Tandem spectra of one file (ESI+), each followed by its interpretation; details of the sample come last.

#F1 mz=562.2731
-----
55.0547 Th, 4
70.0292 Th, 6 "C3H4NO+"
72.0810 Th, 100 "C4H10N+"
84.0446 Th, 14 "C4H6NO+"
86.0966 Th, 92 "C5H12N+"
102.0549 Th, 26 "C4H8NO2+"
106.0500 Th, 6 "C3H8NO3+"
117.1022 Th, 7 "C5H13N2O+"
130.0505 Th, 6 "C5H8NO3+"
140.0683 Th, 4
185.1648 Th, 5 "C10H21N2O+"
197.1278 Th, 4
199.0712 Th, 4
201.1231 Th, 4 "C9H17N2O3+"
215.1029 Th, 40 "C9H15N2O4+"
215.1395 Th, 5 "C10H19N2O3+"
217.0831 Th, 22
219.1343 Th, 20 "C9H19N2O4+"
228.0511 Th, 4
243.1352 Th, 4
245.0771 Th, 67 "C9H13N2O6+"
258.7569 Th, 3
283.1642 Th, 4
294.1423 Th, 3
311.1882 Th, 3
316.1494 Th, 17 "C13H22N3O6+"
326.1354 Th, 5 "C14H20N3O6+"
344.1447 Th, 26 "C14H22N3O7+"
358.1609 Th, 20 "C15H24N3O7+"
408.0950 Th, 4
424.0723 Th, 3
429.2357 Th, 7 "C19H33N4O7+"
457.2306 Th, 8 "C20H33N4O8+"
562.2732 Th, 14 "precursor"
-----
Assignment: Likely formula C23H39N5O11 ([M+H]+, ion C23H40N5O11+). (p = 0.94). Elutes at 1.5 min.

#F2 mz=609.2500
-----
61.9825 Th, 3
70.0654 Th, 90 "C4H8N+"
136.0756 Th, 61 "C8H10NO+"
157.0975 Th, 16 "C7H13N2O2+"
185.0916 Th, 21 "C8H13N2O3+"
260.1238 Th, 100 "C10H18N3O5+"
261.1276 Th, 5
604.5325 Th, 5
-----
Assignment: Likely formula C26H36N6O11 ([M+H]+, ion C26H37N6O11+). Class: Polypeptides. (p = 0.94). Elutes at 1.8 min.

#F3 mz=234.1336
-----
64.9728 Th, 3
67.0062 Th, 2
70.0655 Th, 7 "C4H8N+"
72.0446 Th, 5 "C3H6NO+"
81.0701 Th, 5 "C6H9+"
83.0853 Th, 3
84.9599 Th, 6
86.0603 Th, 21 "C4H8NO+"
86.0967 Th, 4
90.0550 Th, 100 "C3H8NO2+"
98.0236 Th, 5 "C4H4NO2+"
99.0806 Th, 7 "C6H11O+"
104.0706 Th, 18 "C4H10NO2+"
109.0649 Th, 12 "C7H9O+"
113.9634 Th, 4
116.0343 Th, 7 "C4H6NO3+"
138.0912 Th, 20 "C8H12NO+ (loss of C2H8O4)"
188.9261 Th, 4
193.9304 Th, 15
198.1128 Th, 31 "C10H16NO3+ (loss of 2 H2O)"
210.9513 Th, 12
211.9409 Th, 15
216.1232 Th, 30 "C10H18NO4+ (loss of H2O)"
228.9618 Th, 5
230.0306 Th, 3
234.1340 Th, 48 "precursor"
-----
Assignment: Likely formula C10H19NO5 ([M+H]+, ion C10H20NO5+). (p = 0.95). Elutes at 1.9 min.
Candidates for C10H19NO5 [M+H]+, with the chance of each: CC(O)C(C)(C)C(O)C(=O)NCCC(=O)O 0.20; CCC(C)(CO)C(O)C(=O)NCCC(=O)O (in silico) 0.10; CC(C)(CCO)C(O)C(=O)NCCC(=O)O 0.03; none of these 0.67

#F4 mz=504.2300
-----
70.0290 Th, 38 "C3H4NO+"
70.0655 Th, 7 "C4H8N+"
72.0809 Th, 3
84.0445 Th, 45 "C4H6NO+"
84.0806 Th, 4
86.0966 Th, 39 "C5H12N+"
87.0553 Th, 19 "C3H7N2O+"
88.0393 Th, 4 "C3H6NO2+"
102.0546 Th, 5 "C4H8NO2+"
115.0504 Th, 5 "C4H7N2O2+"
129.0659 Th, 43 "C5H9N2O2+"
130.0496 Th, 4
132.0768 Th, 19 "C4H10N3O2+"
132.1015 Th, 33 "C6H14NO2+"
133.0607 Th, 100 "C4H9N2O3+"
143.0820 Th, 5 "C6H11N2O2+"
147.0769 Th, 5 "C5H11N2O3+"
171.0766 Th, 5 "C7H11N2O3+"
181.0608 Th, 5 "C8H9N2O3+"
197.1281 Th, 32 "C10H17N2O2+"
198.0874 Th, 17 "C8H12N3O3+"
209.0549 Th, 17 "C9H9N2O4+"
216.0974 Th, 4 "C8H14N3O4+"
220.9130 Th, 4
226.0824 Th, 23 "C9H12N3O4+"
241.0815 Th, 13 "C10H13N2O5+"
243.1091 Th, 14 "C9H15N4O4+"
243.1339 Th, 70 "C11H19N2O4+"
244.0929 Th, 69 "C9H14N3O5+"
244.1349 Th, 5
261.1452 Th, 8 "C11H21N2O5+"
292.0937 Th, 4
296.0896 Th, 4
310.1052 Th, 5
355.1273 Th, 5
373.1364 Th, 26 "C14H21N4O8+"
-----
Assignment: Likely formula C20H33N5O10 ([M+H]+, ion C20H34N5O10+). (p = 0.97). Elutes at 1.7 min.

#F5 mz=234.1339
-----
67.0544 Th, 2 "C5H7+"
69.0338 Th, 2 "C4H5O+"
70.0655 Th, 3
74.0602 Th, 2
85.0649 Th, 5 "C5H9O+"
86.0602 Th, 100 "C4H8NO+"
86.0966 Th, 4
87.0442 Th, 15 "C4H7O2+ (*CCCC(=O)O)"
95.0491 Th, 4 "C6H7O+"
103.0755 Th, 5 "C5H11O2+ (*C(O)C(C)(C)CO)"
104.0707 Th, 35 "C4H10NO2+ (*NCCCC(=O)O)"
112.0392 Th, 3 "C5H6NO2+"
130.0500 Th, 15 "C5H8NO3+ (*C(=O)NCCCC(=O)O)"
132.1019 Th, 3
150.0779 Th, 9
180.1017 Th, 4 "C10H14NO2+ (loss of 3 H2O)"
193.9305 Th, 5
198.1128 Th, 8 "C10H16NO3+ (loss of 2 H2O)"
210.9913 Th, 4
211.9410 Th, 5
216.1235 Th, 11 "C10H18NO4+ (loss of H2O)"
234.1340 Th, 33 "precursor"
-----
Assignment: [M+H]+, C10H19NO5, CC(C)(CO)C(O)C(=O)NCCCC(=O)O, Hopantenic acid [level 2]. Elutes at 1.4 min.

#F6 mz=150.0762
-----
56.0500 Th, 10 "C3H6N+ (loss of C2H6O4)"
61.0110 Th, 2
68.0498 Th, 3
69.0338 Th, 11 "C4H5O+ (loss of CH7NO3)"
70.0654 Th, 4 "C4H8N+ (loss of CH4O4)"
71.0494 Th, 100 "C4H7O+ (loss of CH5NO3)"
72.0527 Th, 3
72.9373 Th, 7
86.0602 Th, 29 "C4H8NO+ (loss of CH2O2 + H2O)"
90.9032 Th, 34
95.0494 Th, 6
99.0032 Th, 8
99.0442 Th, 6
100.0244 Th, 2
102.0550 Th, 4
104.0529 Th, 10
104.0706 Th, 47 "C4H10NO2+ (loss of CH2O2)"
108.9139 Th, 3
113.9638 Th, 11
114.0549 Th, 3
117.0547 Th, 8
122.0193 Th, 32
125.9613 Th, 2
128.0192 Th, 9
131.9298 Th, 15
131.9740 Th, 3
132.0036 Th, 7
132.0655 Th, 5 "C5H10NO3+ (loss of H2O)"
133.0318 Th, 8
150.0763 Th, 29 "precursor"
-----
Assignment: Likely formula C5H11NO4 ([M+H]+, ion C5H12NO4+). (p = 0.99). Elutes at 1.7 min.

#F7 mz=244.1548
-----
60.0813 Th, 4
65.0518 Th, 3
70.0654 Th, 34 "C4H8N+"
72.9375 Th, 6
80.9452 Th, 3
83.0493 Th, 13 "C5H7O+"
84.0446 Th, 16 "C4H6NO+"
84.0809 Th, 6 "C5H10N+"
85.0285 Th, 100 "C4H5O2+"
86.0598 Th, 4
86.0967 Th, 24 "C5H12N+"
100.0758 Th, 64 "C5H10NO+"
102.0549 Th, 3
105.9356 Th, 3
110.0711 Th, 7
113.9639 Th, 11
120.0517 Th, 4
120.0807 Th, 22 "C8H10N+"
128.0707 Th, 12 "C6H10NO2+"
129.1023 Th, 6
131.9745 Th, 4
133.0609 Th, 4
173.0786 Th, 3
185.0811 Th, 28 "C9H13O4+ (loss of C3H9N)"
197.1292 Th, 4
244.1545 Th, 21 "precursor"
-----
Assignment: Level 3: CAR 5:1 | C12H21NO4 | [M+H]+. Elutes at 1.9 min.

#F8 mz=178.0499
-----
58.0656 Th, 2
63.0930 Th, 1
72.9374 Th, 2
88.0215 Th, 5
90.9478 Th, 1
91.0543 Th, 5 "C7H7+ (loss of C2HNO3)"
102.9479 Th, 1
113.9637 Th, 5
119.0493 Th, 10 "C8H7O+ (loss of CHNO2)"
128.9507 Th, 1
131.9745 Th, 7
132.0440 Th, 2 "C8H6NO+ (loss of CH2O2)"
136.0394 Th, 24 "C7H6NO2+ (loss of C2H2O)"
136.0759 Th, 4
136.9309 Th, 1
141.9587 Th, 1
146.9618 Th, 1
149.0121 Th, 1
149.9851 Th, 2
154.9417 Th, 1
155.9752 Th, 6
159.9690 Th, 1
160.0390 Th, 3 "C9H6NO2+ (loss of H2O)"
172.9520 Th, 4
178.0499 Th, 100 "precursor"
-----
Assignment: The ion is C9H8NO3+. (p = 0.92). Elutes at 1.8 min.

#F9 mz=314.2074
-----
55.9093 Th, 3
70.0290 Th, 5 "C3H4NO+"
70.0654 Th, 100 "C4H8N+"
72.0811 Th, 18 "C4H10N+"
74.0239 Th, 6 "C2H4NO2+"
84.0444 Th, 5 "C4H6NO+"
84.0809 Th, 20 "C5H10N+"
86.0965 Th, 13 "C5H12N+"
102.0551 Th, 5 "C4H8NO2+"
110.0713 Th, 36 "C5H8N3+"
111.0750 Th, 3
113.0707 Th, 16 "C5H9N2O+"
129.1021 Th, 6 "C6H13N2O+"
136.0627 Th, 4
156.0768 Th, 18 "C6H10N3O2+"
169.1334 Th, 37 "C9H17N2O+"
174.9925 Th, 3
197.1284 Th, 19 "C10H17N2O2+"
214.0163 Th, 4
215.1391 Th, 53 "C10H19N2O3+ (loss of C5H9NO)"
225.0981 Th, 4
271.0746 Th, 5
274.8832 Th, 3
314.2078 Th, 7 "precursor"
-----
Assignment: Likely formula C15H27N3O4 ([M+H]+, ion C15H28N3O4+). (p = 0.95). Elutes at 2.0 min.
Candidates for C15H27N3O4 [M+H]+, with the chance of each: Val-Pro-Val, CC(C)C(N)C(=O)N1CCCC1C(=O)NC(C(=O)O)C(C)C 0.22; Pro-Val-Val, CC(C)C(NC(=O)C(NC(=O)C1CCCN1)C(C)C)C(=O)O 0.08; Val-Val-Pro, CC(C)C(N)C(=O)NC(C(=O)N1CCCC1C(=O)O)C(C)C 0.06; none of these 0.64

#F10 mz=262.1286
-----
67.0546 Th, 9 "C5H7+"
69.0339 Th, 4
69.0702 Th, 8 "C5H9+"
70.0655 Th, 15 "C4H8N+"
71.0495 Th, 29 "C4H7O+"
84.0445 Th, 22 "C4H6NO+"
86.0602 Th, 14 "C4H8NO+"
86.0966 Th, 47 "C5H12N+"
87.0439 Th, 2
87.0998 Th, 3
95.0493 Th, 14 "C6H7O+"
102.0550 Th, 8 "C4H8NO2+"
104.0707 Th, 31 "C4H10NO2+"
110.0714 Th, 5
113.0597 Th, 67 "C6H9O2+"
114.0550 Th, 8 "C5H8NO2+"
114.0630 Th, 2
116.0707 Th, 5 "C5H10NO2+"
117.0545 Th, 5 "C5H9O3+"
128.0706 Th, 5 "C6H10NO2+"
130.0500 Th, 24 "C5H8NO3+"
131.0815 Th, 8
132.0652 Th, 5 "C5H10NO3+"
132.1019 Th, 24 "C6H14NO2+"
148.0605 Th, 12 "C5H10NO4+"
150.0762 Th, 100 "C5H12NO4+"
198.1130 Th, 5 "C10H16NO3+ (loss of CH2O2 + H2O)"
244.1183 Th, 6 "C11H18NO5+ (loss of H2O)"
262.1274 Th, 7 "precursor"
-----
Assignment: Formula only (level 4): C11H19NO6, [M+H]+. Elutes at 1.7 min.

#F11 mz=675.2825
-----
70.0654 Th, 100 "C4H8N+"
72.0811 Th, 23 "C4H10N+"
85.0485 Th, 4
95.9614 Th, 4
157.0972 Th, 17 "C7H13N2O2+"
185.0920 Th, 31 "C8H13N2O3+"
217.0821 Th, 5 "C8H13N2O5+"
227.0679 Th, 7 "C10H7N6O+"
235.0923 Th, 21 "C8H15N2O6+"
245.0762 Th, 6 "C9H13N2O6+"
314.1324 Th, 6
332.1451 Th, 78 "C13H22N3O7+"
333.1499 Th, 5
533.0794 Th, 4
-----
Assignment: Likely formula C27H42N6O14 ([M+H]+, ion C27H43N6O14+). (p = 0.91). Elutes at 1.7 min.
Candidates for C27H42N6O14 [M+H]+, with the chance of each: CC(C)C(NC(=O)C(CC(=O)O)NC(=O)C(N)CCC(=O)O)C(=O)N1CCCC1C(=O)NC(CO)C(=O)NC(CCC(=O)O)C(=O)O (in silico) 0.10; none of these 0.90

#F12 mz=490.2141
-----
70.0291 Th, 38 "C3H4NO+"
70.0655 Th, 13 "C4H8N+"
84.0445 Th, 48 "C4H6NO+"
86.0965 Th, 52 "C5H12N+"
87.0554 Th, 55 "C3H7N2O+"
88.0394 Th, 12 "C3H6NO2+"
102.0550 Th, 62 "C4H8NO2+"
130.0499 Th, 19 "C5H8NO3+"
132.1022 Th, 23 "C6H14NO2+"
133.0611 Th, 11 "C4H9N2O3+"
141.1025 Th, 18 "C7H13N2O+"
154.0500 Th, 5 "C7H8NO3+"
155.1181 Th, 8 "C8H15N2O+"
166.0865 Th, 45 "C9H12NO2+"
171.0771 Th, 8 "C7H11N2O3+"
172.0607 Th, 12 "C7H10NO4+"
181.0610 Th, 9 "C8H9N2O3+"
182.0449 Th, 31 "C8H8NO4+"
183.1133 Th, 13 "C9H15N2O2+"
187.1078 Th, 43 "C8H15N2O3+"
199.0712 Th, 54 "C8H11N2O4+"
200.1391 Th, 33 "C9H18N3O2+"
201.1226 Th, 15 "C9H17N2O3+"
211.1077 Th, 13 "C10H15N2O3+"
212.0918 Th, 62 "C10H14NO4+"
217.0821 Th, 100 "C8H13N2O5+"
226.0820 Th, 14 "C9H12N3O4+"
227.0665 Th, 13 "C9H11N2O5+"
228.0504 Th, 8 "C9H10NO6+"
228.1349 Th, 11 "C10H18N3O3+"
229.1183 Th, 80 "C10H17N2O4+"
245.0768 Th, 97 "C9H13N2O6+"
246.1448 Th, 95 "C10H20N3O4+"
247.1506 Th, 6
359.1199 Th, 32 "C13H19N4O8+"
360.1033 Th, 44 "C13H18N3O9+"
-----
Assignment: Likely formula C19H31N5O10 ([M+H]+, ion C19H32N5O10+). Class: Polypeptides. (p = 0.99). Elutes at 1.4 min.

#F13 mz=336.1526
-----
70.0657 Th, 7 "C4H8N+"
73.9537 Th, 2
95.8980 Th, 3
100.0762 Th, 7 "C5H10NO+"
102.0551 Th, 3
140.0320 Th, 15 "C4H7NNaO3+"
148.8297 Th, 3
237.0847 Th, 100 "C9H14N2NaO4+ (loss of C5H9NO)"
238.0884 Th, 4
248.3067 Th, 3
336.1533 Th, 92 "precursor"
-----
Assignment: Likely formula C14H23N3O5 ([M+Na]+, ion C14H23N3NaO5+). This ion alone may not settle the call. (p = 0.91). Elutes at 2.8 min.

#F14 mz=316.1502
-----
55.0548 Th, 2
60.0449 Th, 8 "C2H6NO+"
70.0654 Th, 11 "C4H8N+"
72.0811 Th, 100 "C4H10N+"
84.0446 Th, 15 "C4H6NO+"
84.0810 Th, 7 "C5H10N+"
86.0967 Th, 6 "C5H12N+"
102.0550 Th, 2
110.0715 Th, 11 "C5H8N3+"
118.0863 Th, 66 "C5H12NO2+"
126.0550 Th, 20 "C6H8NO2+"
129.1023 Th, 8 "C6H13N2O+"
141.1022 Th, 5 "C7H13N2O+"
151.0483 Th, 2
154.0500 Th, 4 "C7H8NO3+"
156.0772 Th, 5 "C6H10N3O2+"
159.1126 Th, 4 "C7H15N2O2+"
160.0291 Th, 2
169.0585 Th, 6
170.0602 Th, 6 "C11H8NO+"
171.0765 Th, 16 "C7H11N2O3+"
181.0607 Th, 5 "C8H9N2O3+"
187.1078 Th, 5 "C8H15N2O3+"
199.0715 Th, 7 "C8H11N2O4+"
205.1179 Th, 9 "C8H17N2O4+"
-----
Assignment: The ion is C13H22N3O6+. (p = 0.99). Elutes at 1.4 min.

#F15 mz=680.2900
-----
70.0655 Th, 100 "C4H8N+"
71.9743 Th, 5
96.8905 Th, 6
136.0756 Th, 66 "C8H10NO+"
145.0609 Th, 6 "C5H9N2O3+"
157.0973 Th, 24 "C7H13N2O2+"
185.0928 Th, 42 "C8H13N2O3+"
234.1090 Th, 11
261.1246 Th, 6 "C14H17N2O3+"
269.9655 Th, 6
331.1606 Th, 93
332.1623 Th, 7
-----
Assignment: The ion is C29H42N7O12+. Class: Polypeptides. (p = 0.98). Elutes at 2.5 min.

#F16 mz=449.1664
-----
70.0654 Th, 30 "C4H8N+"
80.8922 Th, 4
84.0810 Th, 7 "C5H10N+"
86.0965 Th, 24 "C5H12N+"
110.0717 Th, 6 "C5H8N3+"
129.1021 Th, 7 "C6H13N2O+"
130.0501 Th, 6 "C5H8NO3+"
130.0652 Th, 30 "C9H8N+"
132.0807 Th, 7 "C9H10N+"
159.0916 Th, 100 "C10H11N2+"
170.0598 Th, 49 "C11H8NO+"
257.0939 Th, 5
285.0870 Th, 41 "C15H13N2O4+"
302.1141 Th, 10 "C15H16N3O4+"
375.3278 Th, 5
389.3956 Th, 5
432.1409 Th, 20 "C20H22N3O8+ (loss of NH3)"
-----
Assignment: The ion is C20H25N4O8+. (p = 1.00). Elutes at 2.2 min.

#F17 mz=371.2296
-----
70.0654 Th, 47 "C4H8N+"
72.0811 Th, 26 "C4H10N+"
86.0965 Th, 5 "C5H12N+"
110.0714 Th, 7 "C5H8N3+"
118.0867 Th, 5 "C5H12NO2+"
127.0866 Th, 73 "C6H11N2O+"
129.1016 Th, 5 "C6H13N2O+"
140.0684 Th, 20 "C5H8N4O+•"
155.0816 Th, 100 "C7H11N2O2+"
170.1001 Th, 4
226.1548 Th, 16 "C11H20N3O2+"
254.1510 Th, 26
357.2805 Th, 4
-----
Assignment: Likely formula C17H30N4O5 ([M+H]+, ion C17H31N4O5+). Class: Polypeptides. (p = 0.96). Elutes at 2.8 min.
Candidates for C17H30N4O5 [M+H]+, with the chance of each: CC(C)C(NC(=O)C(NC(=O)C1CCCN1C(=O)CN)C(C)C)C(=O)O (in silico) 0.22; none of these 0.78

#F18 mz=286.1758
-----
70.0655 Th, 100 "C4H8N+"
71.0866 Th, 3
72.0811 Th, 26 "C4H10N+"
74.0602 Th, 12 "C3H8NO+"
84.0442 Th, 4
84.0808 Th, 21 "C5H10N+"
86.0965 Th, 29 "C5H12N+"
102.0548 Th, 6 "C4H8NO2+"
110.0713 Th, 4 "C5H8N3+"
116.0709 Th, 4 "C5H10NO2+"
120.0656 Th, 7 "C4H10NO3+"
127.0867 Th, 96 "C6H11N2O+"
129.1024 Th, 33 "C6H13N2O+"
134.9251 Th, 3
155.0815 Th, 54 "C7H11N2O2+"
183.1492 Th, 7 "C10H19N2O+"
229.1551 Th, 12 "C11H21N2O3+ (loss of C2H3NO)"
268.0938 Th, 3
286.1768 Th, 13 "precursor"
-----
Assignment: Likely formula C13H23N3O4 ([M+H]+, ion C13H24N3O4+). (p = 0.98). Elutes at 2.0 min.
Candidates for C13H23N3O4 [M+H]+, with the chance of each: Gly-Pro-Ile, CCC(C)C(NC(=O)C1CCCN1C(=O)CN)C(=O)O 0.16; Gly-Pro-Leu, CC(C)CC(NC(=O)C1CCCN1C(=O)CN)C(=O)O 0.10; none of these 0.74

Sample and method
Organism: Escherichia coli
Acquired on: Q Exactive
Study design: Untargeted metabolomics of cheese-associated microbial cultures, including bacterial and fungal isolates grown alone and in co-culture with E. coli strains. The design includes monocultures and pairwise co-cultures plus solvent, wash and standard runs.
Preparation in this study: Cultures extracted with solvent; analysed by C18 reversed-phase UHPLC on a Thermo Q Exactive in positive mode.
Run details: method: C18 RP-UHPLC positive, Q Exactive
Study: cheese cultures - Jan 2018
Accession: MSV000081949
